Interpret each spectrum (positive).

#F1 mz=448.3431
strong (>30%): 430.3327 [C27H44NO3+ (H2O lost)] 448.3431 [C27H46NO4+ precursor]
medium (5-30%): 100.0759 [C5H10NO+] 147.1171 [C11H15+] 161.1329 [C12H17+] 255.2112 [C19H27+ (C8H19NO4 lost)] 273.2216 [C19H29O+ (C8H17NO3 lost)] 383.2952 [C26H39O2+ (CH7NO2 lost)]
weak (<5%): 70.0655 81.0704 82.0653 83.0494 91.0542 93.0701 95.0857 105.0701 107.0858 109.1020 119.0858 121.0651 121.1012 128.0708 [C6H10NO2+] 133.1015 135.1172 140.1072 145.1014 149.1328 156.1024 [C8H14NO2+] 159.1174 161.0971 163.1127 165.0916 173.1331 401.3063 412.3212 413.3077
Assignment: Composition C27H46NO4+; not identified further. Likely class: Steroids and steroid derivatives. RT 497 s.

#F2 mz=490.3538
strong (>30%): 161.1329 [C12H17+] 273.2216 [C19H29O+] 430.3327 [C27H44NO3+ (C2H4O2 lost)] 490.3538 [C29H48NO5+ precursor]
medium (5-30%): 70.0656 [C4H8N+] 100.0759 [C5H10NO+] 105.0701 [C8H9+] 121.0651 [C8H9O+] 133.1017 [C10H13+] 147.1171 [C11H15+] 159.1171 [C12H15+] 161.0967 [C11H13O+] 178.1230 [C11H16NO+] 255.2112 [C19H27+] 383.2956 [C26H39O2+ (C3H9NO3 lost)] 412.3220 [C27H42NO2+ (C2H6O3 lost)] 472.3433 [C29H46NO4+ (H2O lost)]
weak (<5%): 81.0703 91.0542 93.0702 [C7H9+] 95.0493 95.0858 107.0857 [C8H11+] 109.0651 109.1012 110.0604 119.0858 [C9H11+] 121.1016 [C9H13+] 135.1170 [C10H15+] 145.1016 [C11H13+] 147.0812 149.1327 156.1026 [C8H14NO2+] 165.0914 [C10H13O2+] 173.1328 199.1481
Assignment: Composition C29H48NO5+; not identified further. Likely class: Steroids and steroid derivatives. RT 502 s.

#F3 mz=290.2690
strong (>30%): 290.2690 [C16H36NO3+ precursor]
medium (5-30%): 81.0702 [C6H9+] 144.0811 254.2482 [C16H32NO+ (2 H2O lost)] 272.2586 [C16H34NO2+ (H2O lost)]
weak (<5%): 79.0545 83.0858 84.0448 [C4H6NO+] 84.0809 [C5H10N+] 95.0857 [C7H11+ (C9H25NO3 lost)] 97.1012 107.0856 109.1014 [C8H13+ (C8H23NO3 lost)] 123.1170 [C9H15+ (C7H21NO3 lost)] 143.0942 143.1074 145.0497 172.1691 172.9526 190.9627 202.1068 236.2370 244.2272
Assignment: Ion C16H36NO3+, likely [M+H]+ of C16H35NO3; structure open. RT 501 s.

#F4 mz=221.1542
strong (>30%): 105.0701 [C8H9+ (C6H12O2 lost)] 119.0858 [C9H11+ (C5H10O2 lost)] 121.0650 [C8H9O+ (C6H12O lost)] 143.0858 [C11H11+ (C3H10O2 lost)] 145.1015 [C11H13+ (C3H8O2 lost)] 147.0808 [C10H11O+ (C4H10O lost)] 175.1484 [C13H19+ (CH2O2 lost)] 185.1328 [C14H17+ (2 H2O lost)] 203.1436 [C14H19O+ (H2O lost)] 221.1541 [C14H21O2+ precursor]
medium (5-30%): 79.0546 [C6H7+ (C8H14O2 lost)] 81.0702 [C6H9+ (C8H12O2 lost)] 91.0544 [C7H7+ (C7H14O2 lost)] 93.0700 [C7H9+ (C7H12O2 lost)] 95.0491 [C6H7O+ (C8H14O lost)] 95.0857 [C7H11+ (C7H10O2 lost)] 97.0650 [C6H9O+ (C8H12O lost)] 98.9753 107.0858 [C8H11+ (C6H10O2 lost)] 109.0651 [C7H9O+ (C7H12O lost)] 117.0702 [C9H9+ (C5H12O2 lost)] 121.1013 [C9H13+ (C5H8O2 lost)] 123.0807 [C8H11O+ (C6H10O lost)] 128.0623 129.0701 131.0859 [C10H11+ (C4H10O2 lost)] 133.1014 [C10H13+ (C4H8O2 lost)] 142.0781 [C11H10+•] 147.1170 [C11H15+ (C3H6O2 lost)] 157.1017 [C12H13+ (C2H8O2 lost)] 159.1171 [C12H15+ (C2H6O2 lost)] 161.0965 [C11H13O+ (C3H8O lost)] 161.1327 [C12H17+ (C2H4O2 lost)] 163.1121 [C11H15O+ (C3H6O lost)] 175.1122 [C12H15O+ (C2H6O lost)] 191.1434 [C13H19O+ (CH2O lost)]
Assignment: Composition C14H21O2+; not identified further. RT 499 s.

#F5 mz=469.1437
strong (>30%): 146.0604 [C9H8NO+] 188.0710 [C11H10NO2+] 307.0925 [C14H15N2O6+ (C6H10O5 lost)]
medium (5-30%): 70.0292 [C3H4NO+] 88.0396 [C3H6NO2+] 174.0554 [C10H8NO2+] 192.0660 [C10H10NO3+] 212.0710 [C13H10NO2+] 216.0663 [C12H10NO3+] 261.0874 [C13H13N2O4+] 289.0821 [C14H13N2O5+ (C6H12O6 lost)] 349.1040 [C16H17N2O7+ (C4H8O4 lost)] 382.1513 [C18H24NO8+ (C2HNO3 lost)]
weak (<5%): 85.0287 [C4H5O2+] 97.0286 109.0287 118.0653 127.0396 128.0495 134.0450 [C4H8NO4+] 160.0762 [C10H10NO+] 170.0606 184.0759 196.0763 240.0659 243.0770 254.0818 278.1578 303.0978 310.1293 317.0851 331.0925 338.1596 373.1036 385.1048
Assignment: Ion C20H25N2O11+, likely [M+H]+ of C20H24N2O11; structure open. RT 497 s.
Structure candidates for C20H24N2O11 [M+H]+, most likely first: O=C(O)CC(NC(=O)CC1C(=O)N(C2OC(CO)C(O)C(O)C2O)c2ccccc21)C(=O)O 19%; other 81%

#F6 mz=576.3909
strong (>30%): 112.0760 [C6H10NO+] 576.3912 [C33H54NO7+ precursor]
medium (5-30%): 84.0811 [C5H10N+] 161.1328 [C12H17+] 255.2114 [C19H27+]
weak (<5%): 70.0656 73.0289 79.0546 81.0702 85.0287 [C4H5O2+] 86.0966 91.0392 91.0545 93.0701 95.0858 97.0286 100.0759 105.0703 107.0856 109.1015 119.0860 121.1014 124.1124 [C8H14N+] 127.0394 131.0858 133.1013 135.1172 140.1073 [C8H14NO+] 145.1014 147.1171 [C11H15+] 149.0966 159.1172 173.1333 187.1484 558.3823
Assignment: Best ion formula, uncertain: C33H54NO7+. RT 496 s.

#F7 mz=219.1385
strong (>30%): 91.0544 [C7H7+ (C7H12O2 lost)] 117.0701 [C9H9+ (C5H10O2 lost)] 131.0858 [C10H11+ (C4H8O2 lost)] 141.0701 [C11H9+ (C3H10O2 lost)] 145.1015 [C11H13+ (C3H6O2 lost)] 159.0809 [C11H11O+ (C3H8O lost)] 159.1172 [C12H15+ (C2H4O2 lost)] 173.1329 [C13H17+ (CH2O2 lost)] 174.0680 183.1172 [C14H15+ (2 H2O lost)] 189.0914 [C12H13O2+ (C2H6 lost)] 201.1277 [C14H17O+ (H2O lost)] 219.1383 [C14H19O2+ precursor]
medium (5-30%): 79.0546 [C6H7+ (C8H12O2 lost)] 81.0701 [C6H9+ (C8H10O2 lost)] 85.0651 [C5H9O+ (C9H10O lost)] 89.0387 [C7H5+ (C7H14O2 lost)] 93.0701 [C7H9+ (C7H10O2 lost)] 95.0857 [C7H11+ (C7H8O2 lost)] 105.0701 [C8H9+ (C6H10O2 lost)] 107.0857 [C8H11+ (C6H8O2 lost)] 119.0858 [C9H11+ (C5H8O2 lost)] 121.0650 [C8H9O+ (C6H10O lost)] 123.0808 [C8H11O+ (C6H8O lost)] 129.0701 [C10H9+ (C4H10O2 lost)] 135.0807 [C9H11O+ (C5H8O lost)] 145.0651 [C10H9O+ (C4H10O lost)] 147.0808 [C10H11O+ (C4H8O lost)] 155.0858 [C12H11+ (C2H8O2 lost)] 157.0652 [C11H9O+ (C3H10O lost)] 157.1016 [C12H13+ (C2H6O2 lost)] 161.0965 [C11H13O+ (C3H6O lost)] 163.0758 [C10H11O2+ (C4H8 lost)] 173.0969 [C12H13O+ (C2H6O lost)] 191.1434 [C13H19O+ (CO lost)] 201.0913
Assignment: Composition C14H19O2+; not identified further. RT 504 s.

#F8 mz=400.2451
strong (>30%): 95.0606 [C5H7N2+] 112.0872 [C5H10N3+] 238.1920 [C13H24N3O+ (C6H10O5 lost)]
medium (5-30%): 220.1816 [C13H22N3+ (C6H12O6 lost)] 400.2455 [C19H34N3O6+ precursor]
weak (<5%): 83.0608 85.0287
Assignment: Ion C19H34N3O6+, likely [M+H]+ of C19H33N3O6; structure open. RT 497 s.
Structure candidates for C19H33N3O6 [M+H]+, most likely first: CCCCCCCC(=O)NCCc1cncn1C1OC(CO)C(O)C(O)C1O (in silico) 18%; other 82%

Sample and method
Species: Solanum lycopersicum
MS platform: Q Exactive
Extract: methanol-water (1:1)
Material: Mesocarp
Method: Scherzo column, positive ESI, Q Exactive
Study: Tomato Endophyte Positive Mode
